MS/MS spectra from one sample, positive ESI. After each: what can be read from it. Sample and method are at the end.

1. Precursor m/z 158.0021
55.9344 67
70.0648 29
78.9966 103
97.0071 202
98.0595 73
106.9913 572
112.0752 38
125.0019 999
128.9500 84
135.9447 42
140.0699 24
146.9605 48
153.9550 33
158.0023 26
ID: No confident match or formula. tR 110 s.

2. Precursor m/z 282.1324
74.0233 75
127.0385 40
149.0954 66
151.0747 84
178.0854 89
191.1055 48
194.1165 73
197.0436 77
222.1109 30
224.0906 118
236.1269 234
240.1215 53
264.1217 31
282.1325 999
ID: C14H20NO5+; most likely C14H19NO5 as [M+H]+. No structure assigned. tR 109 s.
Candidates for C14H19NO5 [M+H]+, with the chance of each: CC(=O)C=CC=C(C)C1CNC(C(=O)O)C1CC(=O)O (in silico) 0.22; not listed 0.78
Peaks: 282.1325 = C14H20NO5+ (precursor); 264.1217 = C14H18NO4+ (loss of H2O); 240.1215 = C12H18NO4+ (loss of C2H2O); 236.1269 = C13H18NO3+ (loss of CH2O2); 224.0906 = C11H14NO4+ (loss of C3H6O); 222.1109 = C12H16NO3+ (loss of C2H4O2); 197.0436 = C9H9O5+ (loss of C5H11N); 194.1165 = C11H16NO2+ (loss of C3H4O3); 191.1055 = C12H15O2+ (loss of C2H5NO3); 178.0854 = C10H12NO2+; 151.0747 = C9H11O2+; 149.0954 = C10H13O+; 127.0385 = C6H7O3+; 74.0233 = C2H4NO2+

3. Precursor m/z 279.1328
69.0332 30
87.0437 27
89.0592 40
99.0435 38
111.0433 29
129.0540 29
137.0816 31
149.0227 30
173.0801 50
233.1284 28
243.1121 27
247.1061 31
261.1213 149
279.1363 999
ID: Unassigned. tR 131 s.

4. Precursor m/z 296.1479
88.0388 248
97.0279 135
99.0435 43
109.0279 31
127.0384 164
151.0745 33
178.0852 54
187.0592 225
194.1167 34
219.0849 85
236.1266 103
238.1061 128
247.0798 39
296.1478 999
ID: C15H22NO5+; most likely C15H21NO5 as [M+H]+. No structure assigned. tR 114 s.
Peaks: 296.1478 = C15H22NO5+ (precursor); 238.1061 = C12H16NO4+ (loss of C3H6O); 236.1266 = C13H18NO3+ (loss of C2H4O2); 194.1167 = C11H16NO2+; 187.0592 = C8H11O5+; 178.0852 = C10H12NO2+; 151.0745 = C9H11O2+; 127.0384 = C6H7O3+; 109.0279 = C6H5O2+; 99.0435 = C5H7O2+; 97.0279 = C5H5O2+; 88.0388 = C3H6NO2+

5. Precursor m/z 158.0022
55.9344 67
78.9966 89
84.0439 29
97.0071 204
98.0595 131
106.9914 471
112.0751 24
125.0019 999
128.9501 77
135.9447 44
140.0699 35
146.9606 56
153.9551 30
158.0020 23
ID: Unassigned. tR 116 s.

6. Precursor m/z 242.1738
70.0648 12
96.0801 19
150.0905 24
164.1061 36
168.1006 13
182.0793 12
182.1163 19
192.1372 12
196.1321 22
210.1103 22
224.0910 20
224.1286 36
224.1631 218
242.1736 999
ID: The ion is C13H24NO3+. tR 134 s.
Peaks: 242.1736 = C13H24NO3+ (precursor); 224.1631 = C13H22NO2+ (loss of H2O); 196.1321 = C11H18NO2+ (loss of C2H6O); 192.1372 = C12H18NO+ (loss of CH6O2); 182.1163 = C10H16NO2+ (loss of C3H8O); 168.1006 = C9H14NO2+ (loss of C4H10O); 164.1061 = C10H14NO+ (loss of C3H10O2); 96.0801 = C6H10N+; 70.0648 = C4H8N+

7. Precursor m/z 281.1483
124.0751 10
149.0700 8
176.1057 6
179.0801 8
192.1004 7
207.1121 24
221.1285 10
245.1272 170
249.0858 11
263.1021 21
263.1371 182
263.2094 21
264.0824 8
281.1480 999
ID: The ion is C14H21N2O4+. tR 128 s.
Candidates for C14H20N2O4 [M+H]+, with the chance of each: NCCCC(NC(Cc1ccccc1)C(=O)O)C(=O)O 0.16; 2,5-bis(propylamino)terephthalic acid, CCCNc1cc(C(=O)O)c(NCCC)cc1C(=O)O 0.09; not listed 0.75
Peaks: 281.1480 = C14H21N2O4+ (precursor); 263.1371 = C14H19N2O3+ (loss of H2O); 245.1272 = C14H17N2O2+ (loss of 2 H2O); 207.1121 = C11H15N2O2+ (loss of C3H6O2); 179.0801 = C9H11N2O2+; 149.0700 = C8H9N2O+; 124.0751 = C7H10NO+

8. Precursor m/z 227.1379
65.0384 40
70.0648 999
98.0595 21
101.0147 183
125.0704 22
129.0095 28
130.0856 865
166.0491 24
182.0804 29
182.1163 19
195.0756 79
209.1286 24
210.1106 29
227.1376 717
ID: C11H19N2O3+; most likely C11H18N2O3 as [M+H]+. No structure assigned. Class: Carboxylic acids and derivatives. tR 121 s.
Peaks: 227.1376 = C11H19N2O3+ (precursor); 130.0856 = C6H12NO2+ (loss of C5H7NO); 70.0648 = C4H8N+; 65.0384 = C5H5+

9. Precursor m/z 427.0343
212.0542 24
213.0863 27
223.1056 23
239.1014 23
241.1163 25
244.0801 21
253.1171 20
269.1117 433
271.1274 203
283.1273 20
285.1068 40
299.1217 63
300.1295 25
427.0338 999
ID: No annotation. tR 130 s.

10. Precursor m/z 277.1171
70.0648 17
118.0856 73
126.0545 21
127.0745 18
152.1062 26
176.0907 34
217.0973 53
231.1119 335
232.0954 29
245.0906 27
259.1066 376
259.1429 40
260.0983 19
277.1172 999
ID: The ion is C14H17N2O4+. tR 135 s.
Peaks: 277.1172 = C14H17N2O4+ (precursor); 259.1066 = C14H15N2O3+ (loss of H2O); 245.0906 = C13H13N2O3+ (loss of CH4O); 232.0954 = C13H14NO3+ (loss of CH3NO); 231.1119 = C13H15N2O2+ (loss of CH2O2); 152.1062 = C9H14NO+; 127.0745 = C7H11O2+; 126.0545 = C6H8NO2+; 118.0856 = C5H12NO2+; 70.0648 = C4H8N+

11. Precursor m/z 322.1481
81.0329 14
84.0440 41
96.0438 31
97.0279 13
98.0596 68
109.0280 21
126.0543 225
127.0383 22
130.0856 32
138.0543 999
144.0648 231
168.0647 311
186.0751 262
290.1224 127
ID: C13H24NO8+; most likely C13H23NO8 as [M+H]+. No structure assigned. Class: Organooxygen compounds. tR 121 s.
Candidates for C13H23NO8 [M+H]+, with the chance of each: COC(=O)C(C)OC1C(O)C(CO)OC(OC)C1NC(C)=O 0.30; CC(=O)NC1C(OCCCCC(=O)O)OC(CO)C(O)C1O 0.03; not listed 0.67
Peaks: 290.1224 = C12H20NO7+ (loss of CH4O); 186.0751 = C8H12NO4+; 168.0647 = C8H10NO3+; 144.0648 = C6H10NO3+; 138.0543 = C7H8NO2+; 126.0543 = C6H8NO2+; 98.0596 = C5H8NO+; 84.0440 = C4H6NO+

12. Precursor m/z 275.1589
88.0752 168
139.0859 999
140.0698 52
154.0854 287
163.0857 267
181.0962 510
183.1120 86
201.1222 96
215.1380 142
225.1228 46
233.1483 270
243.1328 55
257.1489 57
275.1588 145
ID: The ion is C12H23N2O5+. tR 116 s.
Peaks: 275.1588 = C12H23N2O5+ (precursor); 257.1489 = C12H21N2O4+ (loss of H2O); 243.1328 = C11H19N2O4+ (loss of CH4O); 233.1483 = C10H21N2O4+ (loss of C2H2O); 225.1228 = C11H17N2O3+ (loss of CH6O2); 215.1380 = C10H19N2O3+ (loss of C2H4O2); 201.1222 = C9H17N2O3+ (loss of C3H6O2); 183.1120 = C9H15N2O2+ (loss of C3H8O3); 181.0962 = C9H13N2O2+ (loss of C3H10O3); 163.0857 = C9H11N2O+; 154.0854 = C8H12NO2+; 140.0698 = C7H10NO2+; 139.0859 = C7H11N2O+; 88.0752 = C4H10NO+

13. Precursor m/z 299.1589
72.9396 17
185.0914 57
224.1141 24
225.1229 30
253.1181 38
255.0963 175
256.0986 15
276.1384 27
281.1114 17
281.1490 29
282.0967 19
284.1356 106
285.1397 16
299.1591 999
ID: C14H23N2O5+; most likely C14H22N2O5 as [M+H]+. No structure assigned. tR 120 s.
Peaks: 299.1591 = C14H23N2O5+ (precursor); 284.1356 = C13H20N2O5+•; 281.1490 = C14H21N2O4+ (loss of H2O); 255.0963 = C11H15N2O5+ (loss of C3H8); 225.1229 = C11H17N2O3+ (loss of C3H6O2); 224.1141 = C11H16N2O3+•; 185.0914 = C8H13N2O3+

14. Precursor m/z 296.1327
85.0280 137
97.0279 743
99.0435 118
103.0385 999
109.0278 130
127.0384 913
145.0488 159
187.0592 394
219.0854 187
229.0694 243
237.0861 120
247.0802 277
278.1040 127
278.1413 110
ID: C11H22NO8+; most likely C11H18O8 as [M+NH4]+. No structure assigned. tR 121 s.
Peaks: 247.0802 = C10H15O7+ (loss of CH7NO); 229.0694 = C10H13O6+ (loss of CH9NO2); 219.0854 = C9H15O6+ (loss of C2H7NO2); 187.0592 = C8H11O5+; 145.0488 = C6H9O4+; 127.0384 = C6H7O3+; 109.0278 = C6H5O2+; 103.0385 = C4H7O3+; 99.0435 = C5H7O2+; 97.0279 = C5H5O2+; 85.0280 = C4H5O2+

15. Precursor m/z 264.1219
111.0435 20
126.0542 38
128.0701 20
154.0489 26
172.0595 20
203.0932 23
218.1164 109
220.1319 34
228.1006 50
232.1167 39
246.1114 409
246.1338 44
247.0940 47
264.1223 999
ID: The ion is C14H18NO4+. tR 126 s.
Peaks: 264.1223 = C14H18NO4+ (precursor); 246.1114 = C14H16NO3+ (loss of H2O); 228.1006 = C14H14NO2+ (loss of 2 H2O); 220.1319 = C13H18NO2+ (loss of CO2); 218.1164 = C13H16NO2+ (loss of CH2O2); 172.0595 = C7H10NO4+ (loss of C7H8); 154.0489 = C7H8NO3+; 128.0701 = C6H10NO2+; 126.0542 = C6H8NO2+; 111.0435 = C6H7O2+

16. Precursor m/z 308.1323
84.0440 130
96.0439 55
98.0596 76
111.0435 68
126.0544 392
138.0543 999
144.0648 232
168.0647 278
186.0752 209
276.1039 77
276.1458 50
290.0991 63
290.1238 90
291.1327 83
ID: C12H22NO8+; most likely C12H21NO8 as [M+H]+. No structure assigned. Class: Organooxygen compounds. tR 134 s.
Candidates for C12H21NO8 [M+H]+, with the chance of each: COC1OC(CO)C(O)C(OC(C)C(=O)O)C1NC(C)=O 0.47; not listed 0.53
Peaks: 186.0752 = C8H12NO4+; 168.0647 = C8H10NO3+; 144.0648 = C6H10NO3+; 138.0543 = C7H8NO2+; 126.0544 = C6H8NO2+; 111.0435 = C6H7O2+; 98.0596 = C5H8NO+; 96.0439 = C5H6NO+; 84.0440 = C4H6NO+

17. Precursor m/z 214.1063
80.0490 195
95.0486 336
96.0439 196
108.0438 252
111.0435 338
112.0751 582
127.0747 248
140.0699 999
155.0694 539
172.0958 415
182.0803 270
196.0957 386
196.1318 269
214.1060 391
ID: The ion is C10H16NO4+. tR 131 s.
Peaks: 214.1060 = C10H16NO4+ (precursor); 196.0957 = C10H14NO3+ (loss of H2O); 182.0803 = C9H12NO3+ (loss of CH4O); 172.0958 = C8H14NO3+ (loss of C2H2O); 155.0694 = C8H11O3+ (loss of C2H5NO); 140.0699 = C7H10NO2+ (loss of C3H6O2); 127.0747 = C7H11O2+ (loss of C3H5NO2); 112.0751 = C6H10NO+; 111.0435 = C6H7O2+; 108.0438 = C6H6NO+; 96.0439 = C5H6NO+; 95.0486 = C6H7O+; 80.0490 = C5H6N+

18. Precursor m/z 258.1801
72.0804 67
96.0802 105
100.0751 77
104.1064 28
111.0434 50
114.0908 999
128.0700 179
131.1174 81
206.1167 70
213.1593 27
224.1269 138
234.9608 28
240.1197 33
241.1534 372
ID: C12H24N3O3+; most likely C12H23N3O3 as [M+H]+. No structure assigned. Class: Fatty Acyls. tR 119 s.
Candidates for C12H23N3O3 [M+H]+, with the chance of each: NC(=O)CCCCCNC(=O)CCCCC(N)=O (in silico) 0.18; not listed 0.82
Peaks: 241.1534 = C12H21N2O3+ (loss of NH3); 131.1174 = C6H15N2O+; 128.0700 = C6H10NO2+; 114.0908 = C6H12NO+; 111.0434 = C6H7O2+; 100.0751 = C5H10NO+; 96.0802 = C6H10N+; 72.0804 = C4H10N+

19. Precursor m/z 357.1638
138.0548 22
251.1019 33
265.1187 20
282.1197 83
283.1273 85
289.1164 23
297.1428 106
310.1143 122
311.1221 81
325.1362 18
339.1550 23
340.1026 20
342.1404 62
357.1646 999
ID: Tentative composition C16H25N2O7+. tR 129 s.
Peaks: 357.1646 = C16H25N2O7+ (precursor); 342.1404 = C15H22N2O7+•; 311.1221 = C14H19N2O6+ (loss of C2H6O); 310.1143 = C14H18N2O6+•; 297.1428 = C14H21N2O5+ (loss of C2H4O2); 289.1164 = C15H17N2O4+ (loss of CH8O3); 283.1273 = C13H19N2O5+ (loss of C3H6O2); 282.1197 = C13H18N2O5+•; 251.1019 = C12H15N2O4+; 138.0548 = C7H8NO2+

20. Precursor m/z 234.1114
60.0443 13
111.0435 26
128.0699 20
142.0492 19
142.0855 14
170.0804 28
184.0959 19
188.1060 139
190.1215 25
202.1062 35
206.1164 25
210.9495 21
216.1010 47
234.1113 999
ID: The ion is C13H16NO3+. tR 122 s.
Peaks: 234.1113 = C13H16NO3+ (precursor); 216.1010 = C13H14NO2+ (loss of H2O); 206.1164 = C12H16NO2+ (loss of CO); 190.1215 = C12H16NO+ (loss of CO2); 188.1060 = C12H14NO+ (loss of CH2O2); 184.0959 = C9H14NO3+ (loss of C4H2); 170.0804 = C8H12NO3+ (loss of C5H4); 142.0855 = C7H12NO2+ (loss of C6H4O); 142.0492 = C6H8NO3+ (loss of C7H8); 128.0699 = C6H10NO2+; 111.0435 = C6H7O2+; 60.0443 = C2H6NO+

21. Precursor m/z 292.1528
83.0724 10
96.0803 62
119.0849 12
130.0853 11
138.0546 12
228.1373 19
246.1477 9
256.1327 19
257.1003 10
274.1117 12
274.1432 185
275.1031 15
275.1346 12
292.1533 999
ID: C16H22NO4+; most likely C16H21NO4 as [M+H]+. No structure assigned. tR 131 s.
Candidates for C16H21NO4 [M+H]+, with the chance of each: O=C1CC2CC3C(=O)C4(O)N5CCCC13C4(C2)C(O)CC5 0.18; O=C1C=C2C(O)(CCCN3CCC4=CCC(O)CC423)CO1 0.12; not listed 0.70
Peaks: 292.1533 = C16H22NO4+ (precursor); 274.1432 = C16H20NO3+ (loss of H2O); 256.1327 = C16H18NO2+ (loss of 2 H2O); 246.1477 = C15H20NO2+ (loss of CH2O2); 228.1373 = C15H18NO+ (loss of CH2O2 + H2O); 138.0546 = C7H8NO2+; 130.0853 = C6H12NO2+; 119.0849 = C9H11+; 96.0803 = C6H10N+

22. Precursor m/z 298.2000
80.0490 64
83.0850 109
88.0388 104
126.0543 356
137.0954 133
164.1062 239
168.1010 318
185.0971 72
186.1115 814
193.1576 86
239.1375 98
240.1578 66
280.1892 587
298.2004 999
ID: The ion is C16H28NO4+. tR 127 s.
Peaks: 298.2004 = C16H28NO4+ (precursor); 280.1892 = C16H26NO3+ (loss of H2O); 240.1578 = C13H22NO3+ (loss of C3H6O); 193.1576 = C13H21O+; 186.1115 = C9H16NO3+; 168.1010 = C9H14NO2+; 164.1062 = C10H14NO+; 137.0954 = C9H13O+; 126.0543 = C6H8NO2+; 88.0388 = C3H6NO2+; 83.0850 = C6H11+; 80.0490 = C5H6N+

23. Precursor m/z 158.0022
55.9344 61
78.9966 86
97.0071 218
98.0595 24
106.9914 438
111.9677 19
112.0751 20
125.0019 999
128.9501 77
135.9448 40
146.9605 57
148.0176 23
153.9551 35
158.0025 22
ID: Unknown. tR 122 s.

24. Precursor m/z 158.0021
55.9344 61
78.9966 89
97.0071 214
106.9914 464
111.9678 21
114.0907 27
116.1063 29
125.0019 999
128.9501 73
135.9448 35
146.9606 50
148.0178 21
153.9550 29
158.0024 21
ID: Not annotated. tR 128 s.

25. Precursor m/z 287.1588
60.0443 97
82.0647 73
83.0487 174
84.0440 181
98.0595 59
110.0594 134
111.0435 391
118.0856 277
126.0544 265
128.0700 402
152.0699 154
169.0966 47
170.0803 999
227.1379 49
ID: The ion is C13H23N2O5+. tR 127 s.
Peaks: 227.1379 = C11H19N2O3+ (loss of C2H4O2); 170.0803 = C8H12NO3+; 169.0966 = C8H13N2O2+; 152.0699 = C8H10NO2+; 128.0700 = C6H10NO2+; 126.0544 = C6H8NO2+; 118.0856 = C5H12NO2+; 111.0435 = C6H7O2+; 110.0594 = C6H8NO+; 98.0595 = C5H8NO+; 84.0440 = C4H6NO+; 83.0487 = C5H7O+; 82.0647 = C5H8N+; 60.0443 = C2H6NO+

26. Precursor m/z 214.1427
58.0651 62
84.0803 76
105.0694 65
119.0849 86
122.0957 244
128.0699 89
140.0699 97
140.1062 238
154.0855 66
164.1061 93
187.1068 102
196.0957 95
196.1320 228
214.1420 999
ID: The ion is C11H20NO3+. tR 127 s.
Peaks: 214.1420 = C11H20NO3+ (precursor); 196.1320 = C11H18NO2+ (loss of H2O); 164.1061 = C10H14NO+ (loss of CH6O2); 154.0855 = C8H12NO2+ (loss of C3H8O); 140.1062 = C8H14NO+ (loss of C3H6O2); 140.0699 = C7H10NO2+ (loss of C4H10O); 128.0699 = C6H10NO2+ (loss of C5H10O); 122.0957 = C8H12N+ (loss of C3H8O3); 119.0849 = C9H11+ (loss of C2H9NO3); 105.0694 = C8H9+; 84.0803 = C5H10N+; 58.0651 = C3H8N+

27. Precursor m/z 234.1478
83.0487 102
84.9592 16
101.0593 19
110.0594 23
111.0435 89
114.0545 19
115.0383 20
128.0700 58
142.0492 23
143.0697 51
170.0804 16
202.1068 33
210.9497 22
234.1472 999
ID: The ion is C14H20NO2+. tR 127 s.
Peaks: 234.1472 = C14H20NO2+ (precursor); 128.0700 = C6H10NO2+; 114.0545 = C5H8NO2+; 111.0435 = C6H7O2+; 110.0594 = C6H8NO+; 101.0593 = C5H9O2+; 83.0487 = C5H7O+

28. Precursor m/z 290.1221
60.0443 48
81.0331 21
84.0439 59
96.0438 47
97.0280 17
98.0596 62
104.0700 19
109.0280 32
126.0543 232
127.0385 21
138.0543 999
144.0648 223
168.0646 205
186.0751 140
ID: The ion is C12H20NO7+. Class: Organooxygen compounds. tR 123 s.
Peaks: 186.0751 = C8H12NO4+; 168.0646 = C8H10NO3+; 144.0648 = C6H10NO3+; 138.0543 = C7H8NO2+; 126.0543 = C6H8NO2+; 98.0596 = C5H8NO+; 96.0438 = C5H6NO+; 84.0439 = C4H6NO+; 60.0443 = C2H6NO+

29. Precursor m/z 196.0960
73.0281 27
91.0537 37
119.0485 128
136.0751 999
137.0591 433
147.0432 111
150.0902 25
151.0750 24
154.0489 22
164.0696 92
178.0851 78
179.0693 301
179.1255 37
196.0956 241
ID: [M+H]+, C10H13NO3, COC(=O)C(N)Cc1ccc(O)cc1, Tyrosine methyl ester [level 2]. Class: Organic acids and derivatives / Carboxylic acids and derivatives. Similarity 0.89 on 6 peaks. tR 123 s.
Peaks: 196.0956 = C10H14NO3+ (precursor); 179.0693 = C10H11O3+ (loss of NH3); 151.0750 = C9H11O2+ (loss of CH3NO); 147.0432 = C9H7O2+ (loss of CH7NO); 137.0591 = C8H9O2+ (loss of C2H5NO); 136.0751 = C8H10NO+ tyrosine immonium; 119.0485 = C8H7O+ (loss of C2H7NO2); 91.0537 = C7H7+ benzyl/tropylium

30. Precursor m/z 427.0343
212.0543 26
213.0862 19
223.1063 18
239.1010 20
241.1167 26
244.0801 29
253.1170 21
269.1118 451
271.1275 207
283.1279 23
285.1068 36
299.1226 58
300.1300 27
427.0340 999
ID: No annotation. tR 122 s.

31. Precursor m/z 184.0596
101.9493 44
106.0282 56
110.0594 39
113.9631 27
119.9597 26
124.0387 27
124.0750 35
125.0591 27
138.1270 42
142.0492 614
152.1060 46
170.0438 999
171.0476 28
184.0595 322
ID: C8H10NO4+; most likely C8H9NO4 as [M+H]+. No structure assigned. Class: Pyridines and derivatives. tR 113 s.
Candidates for C8H9NO4 [M+H]+, with the chance of each: methyl 5-(dihydroxymethyl)pyridine-2-carboxylate, COC(=O)c1ccc(C(O)O)cn1 0.16; not listed 0.84
Peaks: 184.0595 = C8H10NO4+ (precursor); 170.0438 = C7H8NO4+ (loss of CH2); 142.0492 = C6H8NO3+ (loss of C2H2O); 106.0282 = C6H4NO+ (loss of C2H6O3)

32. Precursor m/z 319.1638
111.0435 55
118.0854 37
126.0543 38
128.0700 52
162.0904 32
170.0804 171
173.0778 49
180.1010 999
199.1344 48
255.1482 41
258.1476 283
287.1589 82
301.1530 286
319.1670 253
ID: C17H23N2O4+; most likely C17H22N2O4 as [M+H]+. No structure assigned. Class: Pyrroles. tR 128 s.
Candidates for C17H22N2O4 [M+H]+, with the chance of each: Cc1c(C(=O)O)[nH]c(C(C)(C)c2[nH]c(C(=O)O)c(C)c2C)c1C 0.15; not listed 0.85
Peaks: 319.1670 = C17H23N2O4+ (precursor); 301.1530 = C17H21N2O3+ (loss of H2O); 258.1476 = C16H20NO2+ (loss of CH3NO2); 255.1482 = C16H19N2O+ (loss of CH2O2 + H2O); 180.1010 = C10H14NO2+; 170.0804 = C8H12NO3+; 128.0700 = C6H10NO2+; 111.0435 = C6H7O2+

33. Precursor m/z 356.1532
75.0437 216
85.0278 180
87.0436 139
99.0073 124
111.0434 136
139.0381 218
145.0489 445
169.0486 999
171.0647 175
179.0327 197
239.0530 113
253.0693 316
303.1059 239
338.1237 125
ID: C13H26NO10+; most likely C13H22O10 as [M+NH4]+. No structure assigned. tR 134 s.
Peaks: 303.1059 = C13H19O8+ (loss of 2 H2O + NH3); 253.0693 = C12H13O6+; 239.0530 = C11H11O6+; 179.0327 = C9H7O4+; 171.0647 = C8H11O4+; 169.0486 = C8H9O4+; 145.0489 = C6H9O4+; 139.0381 = C7H7O3+; 111.0434 = C6H7O2+; 99.0073 = C4H3O3+; 87.0436 = C4H7O2+; 85.0278 = C4H5O2+; 75.0437 = C3H7O2+

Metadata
Listed for the study as a whole: environmental samples, Synechococcus
MS platform: Q Exactive Plus
Preparation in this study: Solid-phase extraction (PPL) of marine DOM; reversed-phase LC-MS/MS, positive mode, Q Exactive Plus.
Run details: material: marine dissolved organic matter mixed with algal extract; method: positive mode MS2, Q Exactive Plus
Project: DOM Inter-Laboratory-LCMS-2021-Lab030
Accession: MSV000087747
